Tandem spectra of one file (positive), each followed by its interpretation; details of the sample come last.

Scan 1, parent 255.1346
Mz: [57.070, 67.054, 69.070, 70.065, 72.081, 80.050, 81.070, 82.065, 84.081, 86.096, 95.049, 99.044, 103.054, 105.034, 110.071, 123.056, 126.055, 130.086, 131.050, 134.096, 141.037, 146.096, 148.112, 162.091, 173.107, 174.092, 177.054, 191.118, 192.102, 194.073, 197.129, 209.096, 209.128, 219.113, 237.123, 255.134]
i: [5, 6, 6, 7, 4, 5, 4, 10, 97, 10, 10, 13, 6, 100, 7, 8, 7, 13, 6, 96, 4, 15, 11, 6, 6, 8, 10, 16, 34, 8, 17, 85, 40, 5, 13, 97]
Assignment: C12H19N2O4+; most likely C12H18N2O4 as [M+H]+. No structure assigned. Likely class: Carboxylic acids and derivatives. Estimated probability 0.98. Retention 2.9 min.
Fragment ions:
  57.070 = C4H9+
  67.054 = C5H7+
  69.070 = C5H9+
  70.065 = C4H8N+
  72.081 = C4H10N+
  80.050 = C5H6N+
  81.070 = C6H9+
  82.065 = C5H8N+
  84.081 = C5H10N+
  86.096 = C5H12N+
  95.049 = C6H7O+
  99.044 = C5H7O2+
  103.054 = C8H7+
  105.034 = C7H5O+
  123.056 = C6H7N2O+
  126.055 = C6H8NO2+
  130.086 = C6H12NO2+
  131.050 = C9H7O+
  134.096 = C9H12N+
  146.096 = C10H12N+
  148.112 = C10H14N+
  162.091 = C10H12NO+ (C2H7NO3 lost)
  173.107 = C11H13N2+ (CH6O4 lost)
  174.092 = C11H12NO+ (CH7NO3 lost)
  177.054 = C10H9O3+ (C2H10N2O lost)
  191.118 = C11H15N2O+ (CH2O2 + H2O lost)
  192.102 = C11H14NO2+ (CH5NO2 lost)
  197.129 = C10H17N2O2+ (C2H2O2 lost)
  209.128 = C11H17N2O2+ (CH2O2 lost)
  219.113 = C12H15N2O2+ (2 H2O lost)
  237.123 = C12H17N2O3+ (H2O lost)
  255.134 = C12H19N2O4+ (precursor)

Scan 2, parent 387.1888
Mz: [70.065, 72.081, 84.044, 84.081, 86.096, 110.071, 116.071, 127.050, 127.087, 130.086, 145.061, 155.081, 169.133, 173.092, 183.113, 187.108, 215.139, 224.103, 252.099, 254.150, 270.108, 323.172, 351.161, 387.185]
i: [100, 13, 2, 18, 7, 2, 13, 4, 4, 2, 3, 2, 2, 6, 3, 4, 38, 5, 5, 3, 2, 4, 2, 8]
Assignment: C16H27N4O7+; most likely C16H26N4O7 as [M+H]+. No structure assigned. Estimated probability 0.99. Retention 2.9 min.
Chance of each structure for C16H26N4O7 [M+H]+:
  CC(C)C(NC(=O)C1CCCN1C(=O)CNC(=O)C(N)CC(=O)O)C(=O)O (in silico), p=19%
  something else, p=81%
Fragment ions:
  70.065 = C4H8N+
  72.081 = C4H10N+
  84.081 = C5H10N+
  86.096 = C5H12N+
  116.071 = C5H10NO2+
  127.087 = C6H11N2O+
  173.092 = C7H13N2O3+
  187.108 = C8H15N2O3+
  215.139 = C10H19N2O3+
  224.103 = C10H14N3O3+
  252.099 = C11H14N3O4+
  323.172 = C15H23N4O4+ (CH2O2 + H2O lost)
  387.185 = C16H27N4O7+ (precursor)

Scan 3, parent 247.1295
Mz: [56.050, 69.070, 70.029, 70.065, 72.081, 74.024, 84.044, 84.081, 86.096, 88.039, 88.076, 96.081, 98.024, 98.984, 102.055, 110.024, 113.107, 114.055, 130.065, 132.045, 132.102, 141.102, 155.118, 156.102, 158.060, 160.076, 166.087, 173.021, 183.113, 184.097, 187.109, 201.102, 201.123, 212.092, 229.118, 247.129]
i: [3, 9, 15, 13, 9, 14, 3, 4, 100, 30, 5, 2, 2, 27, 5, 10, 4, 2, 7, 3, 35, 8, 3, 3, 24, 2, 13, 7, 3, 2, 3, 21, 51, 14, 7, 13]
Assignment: C10H19N2O5+; most likely C10H18N2O5 as [M+H]+. No structure assigned. Estimated probability 0.90. Retention 2.9 min.
Chance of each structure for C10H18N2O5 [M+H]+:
  beta-Aspartylleucine, CC(C)CC(NC(=O)CC(N)C(=O)O)C(=O)O, p=43%
  Asp-Ile, CCC(C)C(NC(=O)C(N)CC(=O)O)C(=O)O, p=3%
  something else, p=54%
Fragment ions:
  69.070 = C5H9+
  70.029 = C3H4NO+
  70.065 = C4H8N+
  72.081 = C4H10N+
  74.024 = C2H4NO2+
  84.081 = C5H10N+
  86.096 = C5H12N+
  88.039 = C3H6NO2+
  88.076 = C4H10NO+
  102.055 = C4H8NO2+
  110.024 = C5H4NO2+
  130.065 = C9H8N+
  132.102 = C6H14NO2+
  141.102 = C7H13N2O+
  158.060 = C10H8NO+ (H11NO4 lost)
  166.087 = C9H12NO2+ (CH7NO3 lost)
  201.123 = C9H17N2O3+ (CH2O2 lost)
  212.092 = C10H14NO4+ (H2O + NH3 lost)
  229.118 = C10H17N2O4+ (H2O lost)
  247.129 = C10H19N2O5+ (precursor)

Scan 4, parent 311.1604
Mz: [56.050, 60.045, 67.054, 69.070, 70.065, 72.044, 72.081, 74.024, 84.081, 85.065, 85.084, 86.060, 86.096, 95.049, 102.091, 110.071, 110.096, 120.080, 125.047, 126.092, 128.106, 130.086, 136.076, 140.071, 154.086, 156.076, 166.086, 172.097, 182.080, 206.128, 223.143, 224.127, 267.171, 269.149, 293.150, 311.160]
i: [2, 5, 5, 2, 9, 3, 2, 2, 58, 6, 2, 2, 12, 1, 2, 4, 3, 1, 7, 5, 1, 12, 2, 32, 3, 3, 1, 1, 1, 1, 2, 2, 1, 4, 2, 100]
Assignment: C15H23N2O5+; most likely C15H22N2O5 as [M+H]+. No structure assigned. Estimated probability 0.96. Retention 2.9 min.
Chance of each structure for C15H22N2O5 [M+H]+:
  COc1cn(CCCCC(NC(C)=O)C(=O)O)c(C)cc1=O (in silico), p=7%
  CCc1c(O)c(=O)ccn1CCCCC(NC(C)=O)C(=O)O (in silico), p=3%
  something else, p=90%
Fragment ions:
  60.045 = C2H6NO+
  67.054 = C5H7+
  70.065 = C4H8N+
  72.044 = C3H6NO+
  84.081 = C5H10N+
  85.065 = C5H9O+
  86.096 = C5H12N+
  110.096 = C7H12N+
  126.092 = C7H12NO+
  130.086 = C6H12NO2+
  140.071 = C7H10NO2+
  154.086 = C8H12NO2+
  269.149 = C13H21N2O4+ (C2H2O lost)
  311.160 = C15H23N2O5+ (precursor)

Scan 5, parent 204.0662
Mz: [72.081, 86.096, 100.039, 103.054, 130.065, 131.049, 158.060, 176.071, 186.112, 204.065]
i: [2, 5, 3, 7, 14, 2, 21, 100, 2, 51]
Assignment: C11H10NO3+; most likely C11H9NO3 as [M+H]+. No structure assigned. Estimated probability 0.99. Retention 2.9 min.
Fragment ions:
  103.054 = C8H7+
  130.065 = C9H8N+ (C2H2O3 lost)
  158.060 = C10H8NO+ (CH2O2 lost)
  176.071 = C10H10NO2+ (CO lost)
  204.065 = C11H10NO3+ (precursor)

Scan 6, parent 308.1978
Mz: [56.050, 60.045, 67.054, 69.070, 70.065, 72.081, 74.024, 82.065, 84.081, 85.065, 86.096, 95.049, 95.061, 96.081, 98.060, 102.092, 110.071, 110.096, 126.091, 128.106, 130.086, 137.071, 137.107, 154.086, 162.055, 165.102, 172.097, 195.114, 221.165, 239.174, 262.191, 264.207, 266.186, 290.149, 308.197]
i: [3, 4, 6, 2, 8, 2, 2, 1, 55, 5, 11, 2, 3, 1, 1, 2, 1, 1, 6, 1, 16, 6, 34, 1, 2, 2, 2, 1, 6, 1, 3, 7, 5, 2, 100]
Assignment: Composition C16H26N3O3+; not identified further. Estimated probability 1.00. Retention 2.9 min.
Chance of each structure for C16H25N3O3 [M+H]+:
  CC(=O)NC(CCCCn1c(C)nc2c1CCCC2)C(=O)O (in silico), p=9%
  CC(=O)NC(CCCCn1ccnc1C1CCCC1)C(=O)O (in silico), p=4%
  something else, p=87%
Fragment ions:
  56.050 = C3H6N+
  60.045 = C2H6NO+
  67.054 = C5H7+
  70.065 = C4H8N+
  84.081 = C5H10N+
  85.065 = C5H9O+
  86.096 = C5H12N+
  95.061 = C5H7N2+
  126.091 = C7H12NO+
  130.086 = C6H12NO2+
  137.071 = C7H9N2O+
  137.107 = C8H13N2+
  172.097 = C8H14NO3+
  221.165 = C13H21N2O+ (C3H5NO2 lost)
  262.191 = C15H24N3O+ (CH2O2 lost)
  264.207 = C15H26N3O+ (CO2 lost)
  266.186 = C14H24N3O2+ (C2H2O lost)
  308.197 = C16H26N3O3+ (precursor)

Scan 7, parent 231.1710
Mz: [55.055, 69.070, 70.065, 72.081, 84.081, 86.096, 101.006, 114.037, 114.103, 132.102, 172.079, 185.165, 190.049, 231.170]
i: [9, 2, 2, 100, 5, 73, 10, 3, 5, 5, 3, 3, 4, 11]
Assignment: Tentative: ValylIsoleucine (C11H22N2O3, [M+H]+), CCC(C)C(NC(=O)C(N)C(C)C)C(=O)O, or a close isomer. Retention 2.9 min.
Fragment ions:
  55.055 = C4H7+
  70.065 = C4H8N+
  72.081 = C4H10N+
  84.081 = C5H10N+
  86.096 = C5H12N+
  132.102 = C6H14NO2+ (C5H9NO lost)
  185.165 = C10H21N2O+ (CH2O2 lost)
  231.170 = C11H23N2O3+ (precursor)

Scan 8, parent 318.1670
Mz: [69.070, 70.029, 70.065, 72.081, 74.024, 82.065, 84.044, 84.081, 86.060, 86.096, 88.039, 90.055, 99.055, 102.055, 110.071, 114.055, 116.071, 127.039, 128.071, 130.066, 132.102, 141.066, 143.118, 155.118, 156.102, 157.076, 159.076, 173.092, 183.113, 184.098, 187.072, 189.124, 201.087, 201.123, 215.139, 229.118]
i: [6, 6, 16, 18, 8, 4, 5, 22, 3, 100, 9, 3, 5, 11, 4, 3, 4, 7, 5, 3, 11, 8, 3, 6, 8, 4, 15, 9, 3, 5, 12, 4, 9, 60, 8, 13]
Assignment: C13H24N3O6+; most likely C13H23N3O6 as [M+H]+. No structure assigned. Estimated probability 0.98. Retention 2.9 min.
Fragment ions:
  69.070 = C5H9+
  70.029 = C3H4NO+
  70.065 = C4H8N+
  72.081 = C4H10N+
  74.024 = C2H4NO2+
  84.044 = C4H6NO+
  84.081 = C5H10N+
  86.096 = C5H12N+
  88.039 = C3H6NO2+
  99.055 = C4H7N2O+
  102.055 = C4H8NO2+
  110.071 = C5H8N3+
  127.039 = C6H7O3+
  128.071 = C6H10NO2+
  132.102 = C6H14NO2+
  141.066 = C6H9N2O2+
  155.118 = C8H15N2O+
  156.102 = C8H14NO2+
  159.076 = C6H11N2O3+
  173.092 = C7H13N2O3+
  184.098 = C9H14NO3+
  187.072 = C7H11N2O4+
  201.087 = C8H13N2O4+
  201.123 = C9H17N2O3+
  215.139 = C10H19N2O3+
  229.118 = C10H17N2O4+ (C3H7NO2 lost)

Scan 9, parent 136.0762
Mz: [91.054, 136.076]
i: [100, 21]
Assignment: Composition C8H10NO+; not identified further. Estimated probability 1.00. Retention 2.9 min.
Fragment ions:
  91.054 = C7H7+ (CH3NO lost)
  136.076 = C8H10NO+ (precursor)

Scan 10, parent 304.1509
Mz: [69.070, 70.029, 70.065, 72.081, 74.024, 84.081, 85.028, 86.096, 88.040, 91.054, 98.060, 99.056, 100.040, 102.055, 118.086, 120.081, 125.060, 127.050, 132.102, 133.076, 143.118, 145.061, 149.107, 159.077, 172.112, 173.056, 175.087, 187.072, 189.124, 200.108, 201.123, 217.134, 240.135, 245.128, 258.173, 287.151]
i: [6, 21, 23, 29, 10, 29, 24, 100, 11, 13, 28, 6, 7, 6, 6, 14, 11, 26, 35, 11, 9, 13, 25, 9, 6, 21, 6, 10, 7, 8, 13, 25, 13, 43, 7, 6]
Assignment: C12H22N3O6+; most likely C12H21N3O6 as [M+H]+. No structure assigned. Estimated probability 0.96. Retention 2.9 min.
Fragment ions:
  69.070 = C5H9+
  70.029 = C3H4NO+
  70.065 = C4H8N+
  72.081 = C4H10N+
  74.024 = C2H4NO2+
  84.081 = C5H10N+
  85.028 = C4H5O2+
  86.096 = C5H12N+
  88.040 = C3H6NO2+
  91.054 = C7H7+
  98.060 = C5H8NO+
  99.056 = C4H7N2O+
  100.040 = C4H6NO2+
  102.055 = C4H8NO2+
  118.086 = C5H12NO2+
  120.081 = C8H10N+
  125.060 = C7H9O2+
  127.050 = C5H7N2O2+
  132.102 = C6H14NO2+
  133.076 = C8H9N2+
  143.118 = C7H15N2O+
  145.061 = C5H9N2O3+
  149.107 = C9H13N2+
  159.077 = C6H11N2O3+
  173.056 = C6H9N2O4+
  175.087 = C10H11N2O+
  187.072 = C7H11N2O4+
  189.124 = C8H17N2O3+
  201.123 = C9H17N2O3+
  240.135 = C11H18N3O3+ (CH2O2 + H2O lost)

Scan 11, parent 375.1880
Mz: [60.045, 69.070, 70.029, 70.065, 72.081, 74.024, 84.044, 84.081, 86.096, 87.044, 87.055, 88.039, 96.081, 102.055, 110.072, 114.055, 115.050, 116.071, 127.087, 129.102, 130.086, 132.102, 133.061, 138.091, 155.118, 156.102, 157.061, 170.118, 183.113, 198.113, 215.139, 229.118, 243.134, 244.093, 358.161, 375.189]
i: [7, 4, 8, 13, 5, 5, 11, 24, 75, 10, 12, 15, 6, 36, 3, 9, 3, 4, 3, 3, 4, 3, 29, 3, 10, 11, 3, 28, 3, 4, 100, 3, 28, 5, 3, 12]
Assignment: C15H27N4O7+; most likely C15H26N4O7 as [M+H]+. No structure assigned. Estimated probability 0.95. Retention 2.9 min.
Fragment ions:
  60.045 = C2H6NO+
  69.070 = C5H9+
  70.029 = C3H4NO+
  70.065 = C4H8N+
  72.081 = C4H10N+
  74.024 = C2H4NO2+
  84.044 = C4H6NO+
  84.081 = C5H10N+
  86.096 = C5H12N+
  87.044 = C4H7O2+
  87.055 = C3H7N2O+
  88.039 = C3H6NO2+
  96.081 = C6H10N+
  102.055 = C4H8NO2+
  114.055 = C5H8NO2+
  116.071 = C5H10NO2+
  130.086 = C6H12NO2+
  133.061 = C4H9N2O3+
  155.118 = C8H15N2O+
  156.102 = C8H14NO2+
  170.118 = C9H16NO2+
  215.139 = C10H19N2O3+
  243.134 = C11H19N2O4+
  244.093 = C9H14N3O5+
  375.189 = C15H27N4O7+ (precursor)

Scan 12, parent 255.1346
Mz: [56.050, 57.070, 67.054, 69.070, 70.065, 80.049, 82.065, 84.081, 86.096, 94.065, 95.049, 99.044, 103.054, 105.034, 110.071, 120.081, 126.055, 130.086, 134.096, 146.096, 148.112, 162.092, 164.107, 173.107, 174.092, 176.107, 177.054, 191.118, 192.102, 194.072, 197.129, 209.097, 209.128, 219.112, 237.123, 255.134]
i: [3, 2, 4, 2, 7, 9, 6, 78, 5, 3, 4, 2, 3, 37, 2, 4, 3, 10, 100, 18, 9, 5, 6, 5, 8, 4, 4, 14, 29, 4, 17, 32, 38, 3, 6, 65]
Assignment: C12H19N2O4+; most likely C12H18N2O4 as [M+H]+. No structure assigned. Estimated probability 0.97. Retention 2.9 min.
Fragment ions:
  70.065 = C4H8N+
  80.049 = C5H6N+
  82.065 = C5H8N+
  84.081 = C5H10N+
  86.096 = C5H12N+
  105.034 = C7H5O+
  130.086 = C6H12NO2+
  134.096 = C9H12N+
  146.096 = C10H12N+
  148.112 = C10H14N+
  162.092 = C10H12NO+ (C2H7NO3 lost)
  164.107 = C10H14NO+ (C2H5NO3 lost)
  173.107 = C11H13N2+ (CH6O4 lost)
  174.092 = C11H12NO+ (CH7NO3 lost)
  177.054 = C10H9O3+ (C2H10N2O lost)
  191.118 = C11H15N2O+ (CH2O2 + H2O lost)
  192.102 = C11H14NO2+ (CH5NO2 lost)
  197.129 = C10H17N2O2+ (C2H2O2 lost)
  209.128 = C11H17N2O2+ (CH2O2 lost)
  237.123 = C12H17N2O3+ (H2O lost)
  255.134 = C12H19N2O4+ (precursor)

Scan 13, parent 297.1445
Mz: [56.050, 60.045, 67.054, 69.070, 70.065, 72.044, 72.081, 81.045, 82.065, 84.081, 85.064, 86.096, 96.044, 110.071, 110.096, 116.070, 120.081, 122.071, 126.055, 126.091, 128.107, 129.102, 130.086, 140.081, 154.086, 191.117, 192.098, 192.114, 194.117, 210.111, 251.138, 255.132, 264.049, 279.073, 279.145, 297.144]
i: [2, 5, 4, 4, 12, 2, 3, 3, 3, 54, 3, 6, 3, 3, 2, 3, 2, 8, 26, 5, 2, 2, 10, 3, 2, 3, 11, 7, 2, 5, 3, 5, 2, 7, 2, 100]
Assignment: C14H21N2O5+; most likely C14H20N2O5 as [M+H]+. No structure assigned. Likely class: Carboxylic acids and derivatives. Estimated probability 0.91. Retention 2.9 min.
Chance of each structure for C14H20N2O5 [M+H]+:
  CC(=O)NC(CCCCn1cc(O)c(=O)cc1C)C(=O)O (in silico), p=10%
  CC(=O)NC(CCCCn1ccc(=O)c(O)c1C)C(=O)O (in silico), p=7%
  something else, p=83%
Fragment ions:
  60.045 = C2H6NO+
  67.054 = C5H7+
  69.070 = C5H9+
  70.065 = C4H8N+
  72.044 = C3H6NO+
  72.081 = C4H10N+
  81.045 = C4H5N2+
  82.065 = C5H8N+
  84.081 = C5H10N+
  85.064 = C5H9O+
  86.096 = C5H12N+
  96.044 = C5H6NO+
  110.096 = C7H12N+
  116.070 = C5H10NO2+
  126.055 = C6H8NO2+
  126.091 = C7H12NO+
  130.086 = C6H12NO2+
  154.086 = C8H12NO2+
  191.117 = C11H15N2O+
  210.111 = C11H16NO3+ (C3H5NO2 lost)
  251.138 = C13H19N2O3+ (CH2O2 lost)
  255.132 = C12H19N2O4+ (C2H2O lost)
  297.144 = C14H21N2O5+ (precursor)

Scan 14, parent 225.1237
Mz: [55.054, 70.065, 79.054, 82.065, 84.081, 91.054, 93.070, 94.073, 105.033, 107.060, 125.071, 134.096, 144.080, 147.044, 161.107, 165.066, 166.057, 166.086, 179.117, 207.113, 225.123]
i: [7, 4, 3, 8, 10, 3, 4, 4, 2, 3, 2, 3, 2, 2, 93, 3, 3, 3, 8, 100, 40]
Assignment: C11H17N2O3+; most likely C11H16N2O3 as [M+H]+. No structure assigned. Estimated probability 0.89. Retention 2.9 min.
Fragment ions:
  55.054 = C4H7+
  82.065 = C5H8N+
  84.081 = C5H10N+
  161.107 = C10H13N2+ (CH2O2 + H2O lost)
  179.117 = C10H15N2O+ (CH2O2 lost)
  207.113 = C11H15N2O2+ (H2O lost)
  225.123 = C11H17N2O3+ (precursor)

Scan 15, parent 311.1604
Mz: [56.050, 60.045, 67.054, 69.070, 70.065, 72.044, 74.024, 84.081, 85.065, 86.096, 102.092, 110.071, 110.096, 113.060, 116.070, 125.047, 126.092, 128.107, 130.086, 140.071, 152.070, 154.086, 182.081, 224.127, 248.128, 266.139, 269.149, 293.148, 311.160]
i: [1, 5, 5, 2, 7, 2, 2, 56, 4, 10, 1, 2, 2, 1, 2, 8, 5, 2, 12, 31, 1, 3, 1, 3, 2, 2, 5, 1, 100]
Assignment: C15H23N2O5+; most likely C15H22N2O5 as [M+H]+. No structure assigned. Likely class: Carboxylic acids and derivatives. Estimated probability 0.97. Retention 2.9 min.
Chance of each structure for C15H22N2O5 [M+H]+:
  COc1cn(CCCCC(NC(C)=O)C(=O)O)c(C)cc1=O (in silico), p=7%
  CCc1c(O)c(=O)ccn1CCCCC(NC(C)=O)C(=O)O (in silico), p=3%
  something else, p=90%
Fragment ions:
  60.045 = C2H6NO+
  67.054 = C5H7+
  70.065 = C4H8N+
  84.081 = C5H10N+
  85.065 = C5H9O+
  86.096 = C5H12N+
  126.092 = C7H12NO+
  130.086 = C6H12NO2+
  140.071 = C7H10NO2+
  154.086 = C8H12NO2+
  224.127 = C12H18NO3+ (C3H5NO2 lost)
  269.149 = C13H21N2O4+ (C2H2O lost)
  311.160 = C15H23N2O5+ (precursor)

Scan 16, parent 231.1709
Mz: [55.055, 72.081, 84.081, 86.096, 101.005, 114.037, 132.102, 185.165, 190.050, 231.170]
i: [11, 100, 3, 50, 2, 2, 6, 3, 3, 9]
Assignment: C11H23N2O3+; most likely C11H22N2O3 as [M+H]+. No structure assigned. Likely class: Carboxylic acids and derivatives. Estimated probability 0.99. Retention 3.0 min.
Chance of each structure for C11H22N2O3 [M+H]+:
  Valylleucine, CC(C)CC(NC(=O)C(N)C(C)C)C(=O)O, p=8%
  ValylIsoleucine, CCC(C)C(NC(=O)C(N)C(C)C)C(=O)O, p=5%
  something else, p=87%
Fragment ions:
  55.055 = C4H7+
  72.081 = C4H10N+
  86.096 = C5H12N+
  132.102 = C6H14NO2+ (C5H9NO lost)
  231.170 = C11H23N2O3+ (precursor)

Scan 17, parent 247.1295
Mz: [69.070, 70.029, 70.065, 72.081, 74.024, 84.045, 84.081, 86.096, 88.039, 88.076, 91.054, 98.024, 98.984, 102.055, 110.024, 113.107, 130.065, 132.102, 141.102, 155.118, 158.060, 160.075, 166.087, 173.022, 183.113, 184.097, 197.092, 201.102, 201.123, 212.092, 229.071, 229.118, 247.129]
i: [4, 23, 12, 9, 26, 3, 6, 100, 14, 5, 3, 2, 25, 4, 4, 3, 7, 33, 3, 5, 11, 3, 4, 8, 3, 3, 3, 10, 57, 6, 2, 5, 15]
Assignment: C10H19N2O5+; most likely C10H18N2O5 as [M+H]+. No structure assigned. Estimated probability 0.94. Retention 3.0 min.
Chance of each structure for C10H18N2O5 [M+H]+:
  beta-Aspartylleucine, CC(C)CC(NC(=O)CC(N)C(=O)O)C(=O)O, p=43%
  Asp-Ile, CCC(C)C(NC(=O)C(N)CC(=O)O)C(=O)O, p=3%
  something else, p=54%
Fragment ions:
  69.070 = C5H9+
  70.029 = C3H4NO+
  70.065 = C4H8N+
  72.081 = C4H10N+
  74.024 = C2H4NO2+
  84.081 = C5H10N+
  86.096 = C5H12N+
  88.039 = C3H6NO2+
  88.076 = C4H10NO+
  102.055 = C4H8NO2+
  110.024 = C5H4NO2+
  130.065 = C9H8N+
  132.102 = C6H14NO2+
  155.118 = C8H15N2O+ (C2H4O4 lost)
  158.060 = C10H8NO+ (H11NO4 lost)
  201.123 = C9H17N2O3+ (CH2O2 lost)
  212.092 = C10H14NO4+ (H2O + NH3 lost)
  229.118 = C10H17N2O4+ (H2O lost)
  247.129 = C10H19N2O5+ (precursor)

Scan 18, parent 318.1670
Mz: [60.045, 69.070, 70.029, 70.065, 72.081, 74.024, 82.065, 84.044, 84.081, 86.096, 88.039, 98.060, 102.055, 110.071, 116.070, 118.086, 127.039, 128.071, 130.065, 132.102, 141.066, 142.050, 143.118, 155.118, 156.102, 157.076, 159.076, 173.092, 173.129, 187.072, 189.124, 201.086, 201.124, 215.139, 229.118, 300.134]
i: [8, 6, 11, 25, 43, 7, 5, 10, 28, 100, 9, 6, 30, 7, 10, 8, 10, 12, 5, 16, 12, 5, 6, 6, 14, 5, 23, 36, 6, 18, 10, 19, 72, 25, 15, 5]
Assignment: C13H24N3O6+; most likely C13H23N3O6 as [M+H]+. No structure assigned. Estimated probability 0.96. Retention 3.0 min.
Fragment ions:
  60.045 = C2H6NO+
  69.070 = C5H9+
  70.029 = C3H4NO+
  70.065 = C4H8N+
  72.081 = C4H10N+
  74.024 = C2H4NO2+
  82.065 = C5H8N+
  84.044 = C4H6NO+
  84.081 = C5H10N+
  86.096 = C5H12N+
  88.039 = C3H6NO2+
  98.060 = C5H8NO+
  102.055 = C4H8NO2+
  110.071 = C5H8N3+
  116.070 = C5H10NO2+
  118.086 = C5H12NO2+
  127.039 = C6H7O3+
  128.071 = C6H10NO2+
  130.065 = C9H8N+
  132.102 = C6H14NO2+
  141.066 = C6H9N2O2+
  142.050 = C6H8NO3+
  143.118 = C7H15N2O+
  155.118 = C8H15N2O+
  156.102 = C8H14NO2+
  157.076 = C10H9N2+
  159.076 = C6H11N2O3+
  173.092 = C7H13N2O3+
  173.129 = C8H17N2O2+
  187.072 = C7H11N2O4+
  189.124 = C8H17N2O3+
  201.086 = C8H13N2O4+
  201.124 = C9H17N2O3+
  215.139 = C10H19N2O3+
  229.118 = C10H17N2O4+ (C3H7NO2 lost)

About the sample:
Source: Mus musculus
Acquired on: Q Exactive
Method: Q Exactive
Strain: C57BL/6J
Material: feces
Data set: Hyperglycemic Gut Antibiotic Resilience
Keywords: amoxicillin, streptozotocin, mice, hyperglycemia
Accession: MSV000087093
